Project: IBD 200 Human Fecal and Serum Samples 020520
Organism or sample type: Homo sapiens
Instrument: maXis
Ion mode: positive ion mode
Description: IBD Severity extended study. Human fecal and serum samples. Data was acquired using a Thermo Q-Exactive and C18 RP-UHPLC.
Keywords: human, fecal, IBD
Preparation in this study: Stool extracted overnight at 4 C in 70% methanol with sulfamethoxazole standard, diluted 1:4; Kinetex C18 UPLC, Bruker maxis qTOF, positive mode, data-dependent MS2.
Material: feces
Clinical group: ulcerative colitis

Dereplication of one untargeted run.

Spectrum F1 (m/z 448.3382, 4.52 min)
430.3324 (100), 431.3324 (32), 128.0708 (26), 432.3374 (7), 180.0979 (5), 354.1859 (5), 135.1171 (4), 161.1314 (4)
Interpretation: Ion formula C27H46NO4+; adduct and structure open. (p = 1.00).
Assigned peaks: 128.0708 = C6H10NO2+; 135.1171 = C10H15+; 430.3324 = C27H44NO3+ loss of H2O

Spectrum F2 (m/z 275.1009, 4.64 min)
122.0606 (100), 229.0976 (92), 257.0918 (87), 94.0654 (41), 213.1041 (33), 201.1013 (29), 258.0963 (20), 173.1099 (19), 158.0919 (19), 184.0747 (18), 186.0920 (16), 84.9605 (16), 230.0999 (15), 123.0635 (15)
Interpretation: Likely formula C14H14N2O4 ([M+H]+, ion C14H15N2O4+). (p = 0.71).
Assigned peaks: 94.0654 = C6H8N+; 122.0606 = C7H8NO+; 186.0920 = C12H12NO+ loss of C2H3NO3; 213.1041 = C13H13N2O+ loss of CH2O3; 229.0976 = C13H13N2O2+ loss of CH2O2; 257.0918 = C14H13N2O3+ loss of H2O

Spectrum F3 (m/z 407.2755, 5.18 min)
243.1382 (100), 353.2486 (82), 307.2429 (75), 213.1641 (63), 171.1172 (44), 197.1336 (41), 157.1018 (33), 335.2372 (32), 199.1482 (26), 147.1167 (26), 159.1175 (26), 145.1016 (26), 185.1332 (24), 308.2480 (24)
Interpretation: [M+H]+ of C24H38O5. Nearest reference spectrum 3-alpha-7-beta-12-keto, CC(CCC(=O)O)C1CCC2C3C(O)CC4CC(O)CCC4(C)C3CC(=O)C12C; the fit is partial, so an isomer is as likely. Compound class: Lipids and lipid-like molecules > Steroids and steroid derivatives.
Assigned peaks: 145.1016 = C11H13+; 147.1167 = C11H15+; 157.1018 = C12H13+; 159.1175 = C12H15+; 171.1172 = C13H15+; 185.1332 = C14H17+; 197.1336 = C15H17+; 199.1482 = C15H19+; 213.1641 = C16H21+; 307.2429 = C23H31+; 335.2372 = C24H31O+ loss of H8O4; 353.2486 = C24H33O2+ loss of 3 H2O

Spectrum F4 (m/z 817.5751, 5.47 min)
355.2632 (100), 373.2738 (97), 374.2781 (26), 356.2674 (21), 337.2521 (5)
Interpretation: Ion formula C48H81O10+; adduct and structure open. Class: Steroids and steroid derivatives. (p = 1.00).
Assigned peaks: 337.2521 = C24H33O+; 355.2632 = C24H35O2+; 373.2738 = C24H37O3+
Ranked candidates for C24H40O5 [2M+H]+: cholic acid, CC(CCC(=O)O)C1CCC2C3C(O)CC4CC(O)CCC4(C)C3CC(O)C12C 0.30; other 0.70

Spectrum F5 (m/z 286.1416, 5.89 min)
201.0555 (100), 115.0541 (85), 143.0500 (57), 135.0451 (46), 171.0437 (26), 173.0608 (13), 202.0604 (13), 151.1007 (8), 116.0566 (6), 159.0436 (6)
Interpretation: C17H19NO3, seen as [M+H]+. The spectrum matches Piperine, C1CCCCN1C(=O)C=CC=Cc1ccc2c(c1)OCO2 (MSI level 2). Belongs to Alkaloids and derivatives.
Assigned peaks: 115.0541 = C9H7+; 135.0451 = C8H7O2+; 143.0500 = C10H7O+; 159.0436 = C10H7O2+; 171.0437 = C11H7O2+; 173.0608 = C11H9O2+ (*C=CC=Cc1ccc2c(c1)OCO2); 201.0555 = C12H9O3+ (*C(=O)C=CC=Cc1ccc2c(c1)OCO2)

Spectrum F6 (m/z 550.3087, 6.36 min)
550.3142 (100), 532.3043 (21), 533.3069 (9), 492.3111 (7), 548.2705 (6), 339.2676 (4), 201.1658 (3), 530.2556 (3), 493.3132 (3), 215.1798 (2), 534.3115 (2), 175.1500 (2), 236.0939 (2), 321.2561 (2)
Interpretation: Likely formula C31H45NO6 ([M+Na]+, ion C31H45NNaO6+). Class: Steroids and steroid derivatives. (p = 0.95).
Assigned peaks: 215.1798 = C16H23+; 532.3043 = C31H43NNaO5+ loss of H2O; 550.3142 = C31H45NNaO6+ precursor
Ranked candidates for C31H45NO6 [M+Na]+: CC(CCC(=O)Nc1ccc(O)c(C(=O)O)c1)C1CCC2C3CCC4CC(O)CCC4(C)C3CC(O)C12C (in silico) 0.15; CC(CCC(=O)Nc1ccc(O)c(C(=O)O)c1)C1CCC2C3C(O)CC4CC(O)CCC4(C)C3CCC12C 0.05; other 0.80

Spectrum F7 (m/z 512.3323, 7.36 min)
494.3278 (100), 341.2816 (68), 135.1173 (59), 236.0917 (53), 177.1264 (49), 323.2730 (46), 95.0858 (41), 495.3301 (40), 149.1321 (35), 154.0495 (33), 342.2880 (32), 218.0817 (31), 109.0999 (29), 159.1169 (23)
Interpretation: Likely formula C31H45NO5 ([M+H]+, ion C31H46NO5+). Class: Steroids and steroid derivatives. (p = 0.96).
Assigned peaks: 95.0858 = C7H11+; 135.1173 = C10H15+; 149.1321 = C11H17+; 154.0495 = C7H8NO3+; 159.1169 = C12H15+; 218.0817 = C12H12NO3+; 236.0917 = C12H14NO4+; 323.2730 = C24H35+; 494.3278 = C31H44NO4+ loss of H2O
Ranked candidates for C31H45NO5 [M+H]+: CC(CCC(=O)Nc1ccc(O)c(C(=O)O)c1)C1CCC2C3CCC4CC(O)CCC4(C)C3CCC12C (in silico) 0.20; CC(CCC(=O)Nc1ccc(O)c(C(=O)O)c1)C1CCC2C3C(O)CC4CCCCC4(C)C3CCC12C 0.05; other 0.75

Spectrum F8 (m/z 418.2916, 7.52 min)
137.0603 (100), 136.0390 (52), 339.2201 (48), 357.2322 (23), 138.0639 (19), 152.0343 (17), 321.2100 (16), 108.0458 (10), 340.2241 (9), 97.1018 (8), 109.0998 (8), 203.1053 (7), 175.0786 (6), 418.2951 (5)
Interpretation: Ion formula C25H40NO4+; adduct and structure open. Another ion of the same compound would help confirm this. (p = 0.98).
Assigned peaks: 97.1018 = C7H13+; 136.0390 = C7H6NO2+; 137.0603 = C8H9O2+; 152.0343 = C7H6NO3+; 321.2100 = C22H27NO+•; 339.2201 = C22H29NO2+•; 357.2322 = C22H31NO3+•; 418.2951 = C25H40NO4+ precursor

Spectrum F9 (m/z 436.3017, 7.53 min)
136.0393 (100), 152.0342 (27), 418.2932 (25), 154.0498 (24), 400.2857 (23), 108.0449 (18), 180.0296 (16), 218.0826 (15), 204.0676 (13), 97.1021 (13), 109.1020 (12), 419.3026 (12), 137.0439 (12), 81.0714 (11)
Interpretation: Likely formula C25H41NO5 ([M+H]+, ion C25H42NO5+). (p = 0.97).
Assigned peaks: 97.1021 = C7H13+; 108.0449 = C6H6NO+; 109.1020 = C8H13+; 136.0393 = C7H6NO2+; 152.0342 = C7H6NO3+; 154.0498 = C7H8NO3+; 180.0296 = C8H6NO4+; 218.0826 = C12H12NO3+; 400.2857 = C25H38NO3+ loss of 2 H2O; 419.3026 = C25H41NO4+•
Ranked candidates for C25H41NO5 [M+H]+: CCCCCCC(O)CCCCCCCCCCC(=O)Nc1ccc(O)c(C(=O)O)c1 (in silico) 0.21; other 0.79

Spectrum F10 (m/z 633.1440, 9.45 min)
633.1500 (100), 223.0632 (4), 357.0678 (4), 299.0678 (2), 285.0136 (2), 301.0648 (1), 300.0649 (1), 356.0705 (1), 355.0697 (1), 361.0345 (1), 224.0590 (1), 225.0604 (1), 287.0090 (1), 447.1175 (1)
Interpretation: Unknown.

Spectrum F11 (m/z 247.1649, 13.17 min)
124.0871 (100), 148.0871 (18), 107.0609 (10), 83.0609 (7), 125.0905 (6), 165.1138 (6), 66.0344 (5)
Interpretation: Tentative composition C12H19N6+. (p = 0.74).
Assigned peaks: 66.0344 = C4H4N+; 83.0609 = C4H7N2+; 107.0609 = C6H7N2+; 124.0871 = C6H10N3+; 148.0871 = C8H10N3+ loss of C4H9N3; 165.1138 = C8H13N4+ loss of C4H6N2
